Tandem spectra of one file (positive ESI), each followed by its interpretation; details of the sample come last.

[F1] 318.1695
120.0789	11
136.0785	20
171.0425	11
224.1237	12
227.1681	10
243.0600	12
247.9336	10
266.1191	11
269.1360	14
282.0974	14
282.1476	21	C18H20NO2+ (2 H2O lost)
300.1599	100	C18H22NO3+ (H2O lost)
301.1628	9
318.1696	89	C18H24NO4+ (precursor)
-> Composition C18H24NO4+; not identified further. Elutes at 2.1 min.

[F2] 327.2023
89.0604	90	C4H9O2+
90.0632	5
107.0688	3
120.0815	4
133.0866	82
134.0907	6
135.0989	2
177.1127	40	C8H17O4+
178.1199	3
221.1391	8	C10H21O5+
239.1505	8
265.1316	2
283.1749	5	C12H27O7+ (C2H4O lost)
327.2014	100	C14H31O8+ (precursor)
-> Composition C14H31O8+; not identified further. Likely class: Organooxygen compounds. Elutes at 2.3 min.

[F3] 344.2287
89.0603	37	C4H9O2+ (piece *CCOCCO)
90.0626	3
103.0397	3
133.0865	37
134.0897	3
177.1130	17
221.1377	5
239.1510	3
283.1781	4
327.2018	100	C14H31O8+ (NH3 lost)
328.2048	16
329.2084	2
342.1875	2
344.2288	9	C14H34NO8+ (precursor)
-> heptaethylene glycol, OCCOCCOCCOCCOCCOCCOCCO; C14H30O8, [M+NH4]+. No standard was run. Likely class: Organooxygen compounds. Elutes at 2.4 min.
Ranked candidates for C14H30O8 [M+NH4]+: heptaethylene glycol, OCCOCCOCCOCCOCCOCCOCCO 0.97 | other 0.03

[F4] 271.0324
92.0500	15	C6H6N+ (piece *c1ccc(N)cc1)
108.0457	20
116.0307	3
156.0121	100
157.0159	7
158.0066	2
271.0334	52	C9H11N4O2S2+ (precursor)
-> [M+H]+ of sulfamethizole (C9H10N4O2S2); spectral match. Cc1nnc(NS(=O)(=O)c2ccc(N)cc2)s1 Regioisomers cannot be ruled out by MS2. Belongs to Benzene and substituted derivatives. Elutes at 2.5 min.

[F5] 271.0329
92.0497	10	C6H6N+ (piece *c1ccc(N)cc1)
108.0448	13	C6H6NO+
116.0281	4	C3H6N3S+
156.0121	100	C6H6NO2S+ (piece *S(=O)(=O)c1ccc(N)cc1)
157.0147	9
158.0073	3
271.0322	52	C9H11N4O2S2+ (precursor)
-> Neutral formula C9H10N4O2S2 ([M+H]+); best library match sulfamethizole, SMILES Cc1nnc(NS(=O)(=O)c2ccc(N)cc2)s1. Elutes at 2.5 min.

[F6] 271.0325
92.0506	17
108.0448	18	C6H6NO+
116.0289	5
156.0123	100
157.0152	10
271.0317	39	C9H11N4O2S2+ (precursor)
-> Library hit: sulfamethizole; C9H10N4O2S2; [M+H]+; Cc1nnc(NS(=O)(=O)c2ccc(N)cc2)s1. Stereochemistry is not determined. Elutes at 2.5 min.

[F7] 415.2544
87.0452	5
89.0602	81	C4H9O2+ (piece *CCOCCO)
90.0644	4
103.0397	10
133.0868	88
134.0900	6
177.1127	47	C8H17O4+ (piece *CCOCCOCCOCCO)
221.1385	16	C10H21O5+ (piece *CCOCCOCCOCCOCCO)
265.1666	5
327.2010	8	C14H31O8+ (piece *OCCOCCOCCOCCOCCOCCOCCO)
353.1805	4
371.2281	9	C16H35O9+ (C2H4O lost)
399.1867	8
415.2540	100	C18H39O10+ (precursor)
-> [M+H]+ of Nonaethylene glycol (C18H38O10); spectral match. OCCOCCOCCOCCOCCOCCOCCOCCOCCO. Class: Organic oxygen compounds > Organooxygen compounds. Elutes at 2.6 min.

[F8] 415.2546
87.0444	4	C4H7O2+
89.0604	80	C4H9O2+ (piece *CCOCCO)
131.0709	4	C6H11O3+
133.0865	100
134.0898	6
177.1131	52
178.1157	4
221.1389	14	C10H21O5+ (piece *CCOCCOCCOCCOCCO)
265.1641	6	C12H25O6+ (piece *CCOCCOCCOCCOCCOCCO)
283.1760	5	C12H27O7+ (piece *OCCOCCOCCOCCOCCOCCO)
309.1927	3
327.2024	8	C14H31O8+ (piece *OCCOCCOCCOCCOCCOCCOCCO)
371.2297	7
415.2541	94	C18H39O10+ (precursor)
-> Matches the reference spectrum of Nonaethylene glycol. Formula C18H38O10, ion [M+H]+, structure OCCOCCOCCOCCOCCOCCOCCOCCOCCO. Belongs to Organooxygen compounds. Elutes at 2.6 min.

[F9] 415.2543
87.0444	4	C4H7O2+
89.0604	82	C4H9O2+ (piece *CCOCCO)
90.0643	4
133.0866	93
134.0904	6
177.1127	52	C8H17O4+ (piece *CCOCCOCCOCCO)
178.1155	5
221.1398	15
265.1653	8	C12H25O6+ (piece *CCOCCOCCOCCOCCOCCO)
283.1763	4	C12H27O7+ (piece *OCCOCCOCCOCCOCCOCCO)
309.1909	3	C14H29O7+ (piece *CCOCCOCCOCCOCCOCCOCCO)
327.2026	10	C14H31O8+ (piece *OCCOCCOCCOCCOCCOCCOCCO)
371.2278	9	C16H35O9+ (C2H4O lost)
415.2542	100	C18H39O10+ (precursor)
-> Neutral formula C18H38O10 ([M+H]+); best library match Nonaethylene glycol, SMILES OCCOCCOCCOCCOCCOCCOCCOCCOCCO. No standard was run, so an isomer is possible. Elutes at 2.6 min.

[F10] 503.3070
89.0603	70	C4H9O2+
103.0396	65	C4H7O3+
133.0866	100
147.0656	16	C6H11O4+
177.1127	62	C8H17O4+
191.0923	20
221.1392	20	C10H21O5+
235.1182	24	C10H19O6+
265.1653	10	C12H25O6+
279.1447	11
441.2331	23	C19H37O11+ (C3H10O lost)
487.2391	75
488.2429	16
503.3064	96	C22H47O12+ (precursor)
-> Composition C22H47O12+; not identified further. Likely class: Organooxygen compounds. Elutes at 2.8 min.

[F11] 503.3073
87.0442	7	C4H7O2+
89.0604	73	C4H9O2+ (piece *CCOCCO)
103.0400	9
131.0705	5	C6H11O3+
133.0867	100
134.0902	6
177.1128	57	C8H17O4+ (piece *CCOCCOCCOCCO)
221.1390	16	C10H21O5+ (piece *CCOCCOCCOCCOCCO)
265.1648	7	C12H25O6+ (piece *CCOCCOCCOCCOCCOCCO)
309.1914	6
415.2532	5
459.2796	7
487.2407	6
503.3066	87	C22H47O12+ (precursor)
-> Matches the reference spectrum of undecaethylene glycol. Formula C22H46O12, ion [M+H]+, structure C(COCCO)OCCOCCOCCOCCOCCOCCOCCOCCOCCO. Elutes at 2.8 min.

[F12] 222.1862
107.0496	11	C7H7O+
108.0531	1
121.0655	11	C8H9O+
122.0667	1
135.0810	5	C9H11O+ (C5H13N lost)
136.0842	1
222.1859	100	C14H24NO+ (precursor)
-> Composition C14H24NO+; not identified further. Likely class: Benzene and substituted derivatives. Elutes at 2.9 min.

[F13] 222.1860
107.0495	11	C7H7O+
108.0531	1
121.0653	12	C8H9O+
122.0684	1
135.0813	7
136.0834	1
222.1861	100	C14H24NO+ (precursor)
-> Composition C14H24NO+; not identified further. Likely class: Benzene and substituted derivatives. Elutes at 2.9 min.

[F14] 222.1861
107.0504	10
121.0651	11	C8H9O+
135.0810	6	C9H11O+ (C5H13N lost)
222.1857	100	C14H24NO+ (precursor)
-> Composition C14H24NO+; not identified further. Elutes at 3.0 min.

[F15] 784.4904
87.0458	3
89.0605	21	C4H9O2+
103.0393	1	C4H7O3+
107.0700	2	C4H11O3+
131.0696	2	C6H11O3+
133.0862	28
134.0908	4
175.0966	2	C8H15O4+
177.1147	12	C11H15NO+•
221.1438	1
767.4635	17	C34H71O18+ (NH3 lost)
768.4695	9
782.4363	1
784.4902	100	C34H74NO18+ (precursor)
-> Composition C34H74NO18+; not identified further. Likely class: Organooxygen compounds. Elutes at 3.2 min.

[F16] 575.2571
166.0894	16	C9H11FN2+•
249.0898	8	C17H13O2+
250.1040	48
276.1159	15	C16H17FO3+•
280.1498	8	C19H19FN+
292.1521	21	C16H22NO4+
380.1691	9
398.1792	9
440.2236	100
441.2248	17
466.1973	22
467.2052	11
531.9921	10
575.2537	90	C33H36FN2O6+ (precursor)
-> C33H36FN2O6+; most likely C33H35FN2O6 as [M+H]+. No structure assigned. Likely class: Pyrroles. Elutes at 4.4 min.
Ranked candidates for C33H35FN2O6 [M+H]+: ortho-Hydroxyatorvastatin, CC(C)c1c(C(=O)Nc2ccccc2O)c(-c2ccccc2)c(-c2ccc(F)cc2)n1CCC(O)CC(O)CC(=O)O 0.21 | para-Hydroxyatorvastatin, CC(C)c1c(C(=O)Nc2ccc(O)cc2)c(-c2ccccc2)c(-c2ccc(F)cc2)n1CCC(O)CC(O)CC(=O)O 0.20 | CC(C)c1c(C(=O)Nc2cccc(O)c2)c(-c2ccccc2)c(-c2ccc(F)cc2)n1CCC(O)CC(O)CC(=O)O 0.08 | other 0.51

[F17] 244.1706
159.0683	10	C10H9NO+•
160.0714	2
172.0763	4	C11H10NO+ (piece *CCc1cc(=O)c2ccccc2[nH]1)
173.0832	1	C11H11NO+•
244.1705	100	C16H22NO+ (precursor)
-> HHQ, CCCCCCCc1cc(=O)c2ccccc2[nH]1; C16H21NO, [M+H]+. No standard was run. Elutes at 4.6 min.
Ranked candidates for C16H21NO [M+H]+: HHQ, CCCCCCCc1cc(=O)c2ccccc2[nH]1 1.00 | other 0.00

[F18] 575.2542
249.0966	8
250.1040	35
251.1102	8
276.1189	10	C19H15FN+
292.1485	15	C20H19FN+
294.1274	8
362.1551	12
380.1705	11	C22H24N2O4+•
440.2237	91
441.2337	15
466.2044	43
467.2064	22
573.2405	13
575.2528	100	C33H36FN2O6+ (precursor)
-> para-Hydroxyatorvastatin, CC(C)c1c(C(=O)Nc2ccc(O)cc2)c(-c2ccccc2)c(-c2ccc(F)cc2)n1CCC(O)CC(O)CC(=O)O or a close isomer (C33H35FN2O6, [M+H]+). Likely class: Pyrroles. Elutes at 5.1 min.
Ranked candidates for C33H35FN2O6 [M+H]+: para-Hydroxyatorvastatin, CC(C)c1c(C(=O)Nc2ccc(O)cc2)c(-c2ccccc2)c(-c2ccc(F)cc2)n1CCC(O)CC(O)CC(=O)O 0.39 | ortho-Hydroxyatorvastatin, CC(C)c1c(C(=O)Nc2ccccc2O)c(-c2ccccc2)c(-c2ccc(F)cc2)n1CCC(O)CC(O)CC(=O)O 0.12 | other 0.49

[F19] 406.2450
93.0694	13	C7H9+
107.0853	9	C8H11+
121.0991	7
149.1325	100	C11H17+
150.1342	9
181.0698	5	C6H13O6+
189.1623	6	C14H21+
207.1716	5
267.1941	8	C16H27O3+
269.1720	6
289.1790	6	C18H25O3+
329.1976	73
330.2025	11
347.1871	6
-> C19H36NO8+; most likely C19H32O8 as [M+NH4]+. No structure assigned. Likely class: Carboxylic acids and derivatives. Elutes at 5.3 min.

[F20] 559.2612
243.1586	10	C13H23O4+
249.1004	18
250.1038	70
251.1049	15
276.1210	27	C15H18NO4+
292.1531	36
294.1242	12
380.1911	19	C28H25F+•
422.2123	12
440.1401	11	C28H21FO4+•
440.2267	75	C29H29FN2O+•
441.2322	18
466.2059	31
559.2570	100	C33H36FN2O5+ (precursor)
-> C33H36FN2O5+; most likely C33H35FN2O5 as [M+H]+. No structure assigned. Elutes at 5.3 min.

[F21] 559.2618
105.0702	14
238.1023	12	C16H13FN+
250.1026	20	C17H13FN+
251.1092	13	C17H14FN+•
276.1242	14
278.1303	10
292.1493	23	C20H19FN+
302.1365	15	C17H20NO4+
363.1656	12
440.2257	100
441.2289	25
448.2007	10
557.2445	13
559.2620	52	C33H36FN2O5+ (precursor)
-> C33H36FN2O5+; most likely C33H35FN2O5 as [M+H]+. No structure assigned. Elutes at 5.3 min.
Ranked candidates for C33H35FN2O5 [M+H]+: CC(C)c1c(C(=O)Nc2ccccc2)c(-c2ccc(F)cc2)c(-c2ccccc2)n1CCC(O)CC(O)CC(=O)O 0.06 | CC(C)c1c(C(=O)Nc2ccccc2)c(-c2ccccc2)c(-c2ccccc2F)n1CCC(O)CC(O)CC(=O)O 0.05 | other 0.89

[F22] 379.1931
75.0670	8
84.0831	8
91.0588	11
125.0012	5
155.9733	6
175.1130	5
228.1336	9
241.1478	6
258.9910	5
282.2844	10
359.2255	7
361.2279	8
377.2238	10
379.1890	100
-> Unknown. Elutes at 5.7 min.

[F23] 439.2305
89.0585	2	C4H9O2+
95.0842	2
107.0855	3	C8H11+
121.1019	5	C9H13+
135.1166	2	C10H15+
177.1645	4	C13H21+
217.1970	2
319.1886	7
377.2317	3
379.2103	20
380.2121	3
437.1893	2
437.2485	13
439.2307	100	C21H36NaO8+ (precursor)
-> C21H36NaO8+; most likely C21H36O8 as [M+Na]+. No structure assigned. Likely class: Carboxylic acids and derivatives. Elutes at 5.7 min.

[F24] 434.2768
95.0872	20
109.1009	10	C8H13+
121.1003	23	C9H13+
135.1203	30
177.1642	100	C13H21+
217.1937	11	C16H25+
235.2107	10
237.1858	25	C15H25O2+
297.2077	61	C20H27NO+•
298.2097	19
355.2527	11
357.2272	85	C19H33O6+ (C2H7NO2 lost)
358.2424	12
411.9580	8
-> Composition C21H40NO8+; not identified further. Likely class: Carboxylic acids and derivatives. Elutes at 5.7 min.

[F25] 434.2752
79.0541	14	C6H7+
81.0716	11
95.0874	22
107.0861	22	C8H11+
121.1024	18
135.1158	10	C10H15+
177.1655	57
178.1708	18
237.1832	22	C15H25O2+
297.2071	100	C17H29O4+
298.2084	13
355.2470	10	C20H35O5+ (CH5NO3 lost)
357.2283	80	C19H33O6+ (C2H7NO2 lost)
358.2301	13
-> C21H40NO8+; most likely C21H36O8 as [M+NH4]+. No structure assigned. Likely class: Carboxylic acids and derivatives. Elutes at 5.7 min.
Ranked candidates for C21H36O8 [M+NH4]+: [7-acetyloxy-4,4-bis(3-acetyloxypropyl)heptyl] acetate, CC(=O)OCCCC(CCCOC(C)=O)(CCCOC(C)=O)CCCOC(C)=O 0.07 | [(2S,3S,4R)-2,3,4-triacetyloxytridecyl] acetate, CCCCCCCCCC(OC(C)=O)C(OC(C)=O)C(COC(C)=O)OC(C)=O 0.05 | other 0.88

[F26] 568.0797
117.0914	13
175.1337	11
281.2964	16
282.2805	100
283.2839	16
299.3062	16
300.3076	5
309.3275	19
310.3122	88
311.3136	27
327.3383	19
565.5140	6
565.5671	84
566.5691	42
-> No confident match or formula. Elutes at 9.2 min.

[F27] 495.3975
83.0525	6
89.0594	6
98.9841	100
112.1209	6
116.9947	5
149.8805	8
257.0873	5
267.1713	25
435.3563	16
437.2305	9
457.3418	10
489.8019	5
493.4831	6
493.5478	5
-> No confident match or formula. Elutes at 9.4 min.

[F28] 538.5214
123.1172	5	C9H15+
252.2663	5
256.2670	6
264.2691	94	C18H34N+
265.2754	14
282.2795	30	C18H36NO+
479.3221	11
502.4968	13	C34H64NO+ (2 H2O lost)
503.5016	8
520.5105	100	C34H66NO2+ (H2O lost)
521.5154	18
522.5178	7
536.4384	5
538.5281	9
-> Fragments are those of a ceramide. Mass fits Cer 18:1;O2/16:0, C34H67NO3, as [M+H]+. Double-bond positions are not determined. Elutes at 9.9 min.

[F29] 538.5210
252.2695	11	C17H34N+
264.2695	100	C18H34N+
265.2715	17
282.2786	30	C18H36NO+
283.2849	4
299.3053	3
479.3329	4
502.5078	8
503.5079	5
520.5098	93	C34H66NO2+ (H2O lost)
521.4473	3
521.5122	32
522.5185	5
536.4420	5
-> Lipid: Cer 18:1;O2/16:0 (C34H67NO3, [M+H]+). Elutes at 9.9 min.

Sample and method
Organism or sample type: Homo sapiens
Instrument: maXis impact HD
Material: stool (fecal swab)
Extract: 90% ethanol-water
Method: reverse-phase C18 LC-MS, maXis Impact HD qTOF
Data set: American Gut Phase 1 - Metabolomics
